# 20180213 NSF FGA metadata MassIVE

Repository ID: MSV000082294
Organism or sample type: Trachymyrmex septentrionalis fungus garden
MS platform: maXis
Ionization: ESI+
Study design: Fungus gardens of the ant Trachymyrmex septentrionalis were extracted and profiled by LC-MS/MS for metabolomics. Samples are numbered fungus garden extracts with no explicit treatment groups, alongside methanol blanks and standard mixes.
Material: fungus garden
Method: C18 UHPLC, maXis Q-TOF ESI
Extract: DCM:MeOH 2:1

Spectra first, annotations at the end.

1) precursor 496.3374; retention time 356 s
124.9858:79; 125.0954:65 C8H13O+; 158.1117:63; 162.0992:41; 167.0941:40; 168.0728:61; 175.1199:74; 184.0742:1000; 185.0767:170; 203.1832:71; 231.1160:84; 232.1440:59; 235.1498:79; 253.0506:41; 295.0551:49; 296.1723:51; 297.1623:38; 307.1844:49; 313.2674:217; 331.2587:44; 347.1863:35; 391.1449:41; 414.8141:43; 418.2233:55; 437.2958:44; 438.2573:68 C20H41NO7P+ loss of C4H10; 493.3118:58; 494.3627:67
2) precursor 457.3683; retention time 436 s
95.0888:454; 107.0850:427 C8H11+; 109.0996:504 C8H13+; 119.0847:258 C9H11+; 121.0996:407 C9H13+; 133.1010:292 C10H13+; 135.1167:381 C10H15+; 149.1288:310; 161.1319:291 C12H17+; 163.1491:1000 C12H19+; 173.1292:249; 175.1494:291; 177.1209:200; 177.1593:367; 188.1462:172; 189.1633:661 C14H21+; 190.1711:227; 191.1765:710; 203.1805:752 C15H23+; 204.1750:163; 205.1967:163; 217.1895:228; 221.1989:205; 231.2097:248 C17H27+; 297.2583:374 C22H33+ loss of C8H16O3; 315.2697:257 C22H35O+ loss of C8H14O2; 411.3702:628; 412.3656:339
3) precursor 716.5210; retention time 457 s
98.0739:76; 127.1065:86; 128.9402:55; 133.1067:66; 137.0892:61; 137.1621:65; 139.0670:58; 139.1174:69; 184.0784:178; 199.1565:61; 239.2107:58; 263.2418:68; 264.2304:56 C17H30NO+; 270.1932:77; 277.1813:62; 282.2781:95 C18H36NO+; 306.2758:68; 313.2790:182; 339.2768:74; 453.1363:57; 464.1955:72; 561.2366:57; 575.5035:1000 C37H67O4+ loss of C2H8NO4P; 576.5074:450; 577.5117:203; 578.5068:84; 633.5445:62; 683.5339:67
4) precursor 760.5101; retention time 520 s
95.0860:35; 155.0222:21; 157.1711:20; 184.0761:1000 C12H10NO+; 185.0782:126; 186.0907:26; 207.1320:26; 223.1870:21; 237.1140:30; 245.2337:43; 262.2475:35; 263.2280:38; 263.2461:43; 287.1265:20; 313.2770:44; 336.2984:25; 350.2684:20; 575.5051:222 C37H67O4+ loss of C3H8NO6P; 576.5090:120 C33H71NO4P+ loss of C7H4O6; 700.4614:30; 757.4920:62; 757.5398:76; 758.0305:90; 758.4955:61; 758.5942:42; 760.5008:64
5) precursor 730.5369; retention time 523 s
111.1179:139 C8H15+; 123.1170:207 C9H15+; 147.0887:148; 147.1197:137; 173.1476:140; 183.1241:162; 229.0994:129; 239.2294:156; 287.2175:141; 306.2778:146 C20H36NO+; 313.1360:158; 417.3461:133 C24H50O3P+; 433.2820:128; 447.3094:125; 451.0302:120; 515.4233:128 C30H60O4P+; 550.4898:127; 575.5118:568 C34H72O4P+ loss of C6H5NO4; 576.5095:362 C33H71NO4P+ loss of C7H6O4; 589.5226:1000 C38H69O4+ loss of C2H8NO4P; 590.5187:603; 591.5331:502 C38H71O4+ loss of C2H6NO4P; 592.5410:120; 593.5527:450 C38H73O4+ loss of C2H4NO4P; 613.5123:149; 727.4588:135; 728.4821:145; 728.5207:128
6) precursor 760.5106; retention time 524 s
104.1079:23; 109.1042:44; 121.1009:24; 124.0847:24; 178.1648:27; 184.0757:1000 C12H10NO+; 185.0795:91; 189.1594:29; 264.2439:33; 265.1094:40; 265.2703:26; 269.1870:23; 313.2799:74; 335.2621:30; 337.3200:24; 350.2467:30; 451.1160:23; 467.3009:31; 575.5010:240 C37H67O4+ loss of C3H8NO6P; 576.5018:161; 577.4911:39; 593.4200:41; 603.5245:28; 619.5474:45; 757.5425:36; 758.0461:26; 758.5351:47; 760.5007:30
7) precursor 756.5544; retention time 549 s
109.0998:102 C8H13+; 123.1166:126 C9H15+; 124.0870:104; 130.0914:96; 157.0645:96 C11H9O+; 162.9097:175; 163.1516:150; 175.1491:152 C13H19+; 184.0755:1000 C12H10NO+; 263.2431:213; 279.0721:101; 306.2878:191; 319.2606:96 C21H35O2+; 323.1292:106; 329.1805:96; 350.1963:147 C19H28NO5+; 424.2627:124 C23H39NO4P+; 447.1536:96; 495.4186:114; 554.4031:113; 575.5056:130; 576.5035:112; 582.4271:107 C33H61NO5P+ loss of C9H18O3; 590.5435:101; 615.5380:590 C40H71O4+ loss of C2H8NO4P; 616.5284:556 C39H70NO4+ loss of C3H9O4P; 617.5391:185; 712.0571:106
8) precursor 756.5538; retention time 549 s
129.0744:137; 132.0916:110; 145.1001:114 C11H13+; 163.1495:115; 168.1099:131; 183.1131:92 C7H20O3P+; 184.0733:921 C5H15NO4P+; 203.1883:99; 245.2273:100 C18H29+; 263.2354:170 C18H31O+; 279.2737:153; 280.2747:96; 328.0894:99; 331.1657:112; 335.0949:144; 415.2175:106; 424.2733:99; 425.2708:126; 498.3480:91; 575.5111:212; 575.5543:117; 611.5103:96; 615.4861:93; 615.5357:1000 C40H71O4+ loss of C2H8NO4P; 616.5296:808 C39H70NO4+ loss of C3H9O4P; 616.5780:128; 617.5374:274; 655.4938:121
9) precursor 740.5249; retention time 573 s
95.0911:83; 109.1048:200; 111.1158:41 C8H15+; 121.1051:43; 123.0779:44; 123.1148:116; 153.1288:40; 167.0588:68; 175.1648:41; 203.1815:68; 246.1119:43 C14H16NO3+; 263.2383:86 C18H31O+; 306.2732:111; 308.1526:52; 313.2375:44 C18H33O4+; 321.2494:43; 407.3367:46; 437.3452:55; 467.3554:44; 485.3554:91 C24H54O7P+; 575.4470:143; 576.4221:45; 599.5034:1000 C39H67O4+ loss of C2H8NO4P; 600.5057:423; 601.5092:183; 737.5023:83; 738.4677:71; 740.5160:98 C41H75NO8P+ (precursor)
10) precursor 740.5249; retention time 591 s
95.0900:247; 109.1000:84 C8H13+; 117.9619:77; 163.1499:73; 168.0158:95; 175.1455:95; 263.2285:138; 270.2269:69; 285.1042:72; 298.1626:77 C15H24NO5+; 320.2635:89; 335.2200:91 C20H31O4+; 337.2764:138; 340.2269:78 C22H30NO2+; 423.3875:74; 456.2427:93; 459.2461:76 C23H40O7P+; 473.0502:71; 523.4150:78; 599.4939:1000; 600.4355:96 C33H63NO6P+ loss of C8H12O2; 600.4995:576 C38H66NO4+ loss of C3H9O4P; 601.5024:107; 637.4359:76 C40H62O4P+ loss of CH13NO4; 680.6109:83; 699.0140:69; 703.6694:116; 737.5654:71
11) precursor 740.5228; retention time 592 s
95.0294:115; 95.0888:348; 133.0980:185; 136.1232:93; 137.0936:125; 168.0789:91 C5H15NO3P+; 175.1463:123 C13H19+; 192.1885:98; 208.1756:91; 217.2038:100; 222.0901:96; 225.0410:93; 245.2562:90; 263.2324:168; 264.2548:382; 268.1830:112; 306.2779:99 C20H36NO+; 319.2317:103; 337.2881:186; 341.2261:90; 380.3154:100 C23H42NO3+; 551.0068:94; 569.3714:127; 599.5063:1000 C39H67O4+ loss of C2H8NO4P; 600.4980:410 C38H66NO4+ loss of C3H9O4P; 678.6291:103; 695.4506:119; 737.5708:162
12) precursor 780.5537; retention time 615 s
135.1130:101; 184.0743:1000; 185.0809:77 C9H13O4+; 185.1419:85; 195.0069:71; 238.0909:81; 239.0972:104; 263.2247:70; 338.2443:78; 379.3201:75 C24H43O3+; 416.0077:80; 439.2061:75; 461.2086:107; 503.2324:90; 553.2494:87; 613.4626:105; 616.5450:143; 619.5670:79 C40H75O4+ loss of C4H4NO4P; 639.5144:77; 640.4970:90; 678.5010:104; 701.5638:78; 702.5880:75; 777.5343:75; 777.6630:106; 778.5604:85; 778.9819:73; 779.0255:98
13) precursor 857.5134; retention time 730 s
203.0571:22; 239.2370:30; 265.0040:43; 283.0205:1000; 284.0254:59; 285.0241:22; 415.2230:21; 575.5013:147; 576.5077:56; 577.5208:33; 597.4901:65 C39H65O4+; 598.4892:32; 857.5182:128 C43H79NaO13P+ (precursor)
14) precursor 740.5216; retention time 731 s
105.0651:101; 123.1139:128; 147.1192:66; 151.1137:98; 161.1303:132; 164.0076:203; 174.9503:82; 175.1402:77; 187.1535:86; 191.1037:81; 226.9583:166; 245.2322:110; 249.9182:130; 263.2421:114; 288.9268:74; 306.2855:145; 315.0673:67; 319.2609:74 C21H35O2+; 337.2719:126 C21H37O3+; 529.7301:79; 573.4890:116 C37H65O4+ loss of C4H10NO4P; 599.5056:1000 C39H67O4+ loss of C2H8NO4P; 600.5069:799 C35H71NO4P+ loss of C6H4O4; 601.5049:98; 695.4435:71; 703.1866:67; 719.4982:71; 738.5082:97

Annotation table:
1 (496.3374): Composition C24H51NO7P+; not identified further. (p = 0.99)
2 (457.3683): Composition C30H49O3+; not identified further.
Structure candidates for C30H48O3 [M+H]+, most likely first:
  Betulinic Acid, C=C(C)C1CCC2(C(=O)O)CCC3(C)C(CCC4C5(C)CCC(O)C(C)(C)C5CCC43C)C12: 0.10
  not listed: 0.90
3 (716.5210): Composition C39H75NO8P+; not identified further. Likely class: Glycerophospholipids.
4 (760.5101): Ion C40H75NO10P+, likely [M+H]+ of C40H74NO10P; structure open.
5 (730.5369): PE 35:2, C40H76NO8P, [M+H]+; phosphatidylethanolamine by its class-specific fragments.
6 (760.5106): Ion C40H75NO10P+, likely [M+H]+ of C40H74NO10P; structure open. Likely class: Glycerophospholipids.
7 (756.5544): Composition C42H79NO8P+; not identified further. (p = 0.95)
8 (756.5538): Composition C42H79NO8P+; not identified further. (p = 0.98)
9 (740.5249): Lipid: PE 36:4 (C41H74NO8P, [M+H]+). Sum composition; the individual chains are not resolved.
10 (740.5249): Composition C41H75NO8P+; not identified further.
11 (740.5228): [M+H]+ of PE 36:4, C41H74NO8P (rule-based lipid annotation).
12 (780.5537): PC 36:5, C44H78NO8P, [M+H]+; phosphatidylcholine by its class-specific fragments.
13 (857.5134): Ion C43H79NaO13P+, likely [M+Na]+ of C43H79O13P; structure open. Likely class: Glycerophospholipids. (p = 0.97)
14 (740.5216): Composition C41H75NO8P+; not identified further. Likely class: Glycerophospholipids. (p = 1.00)
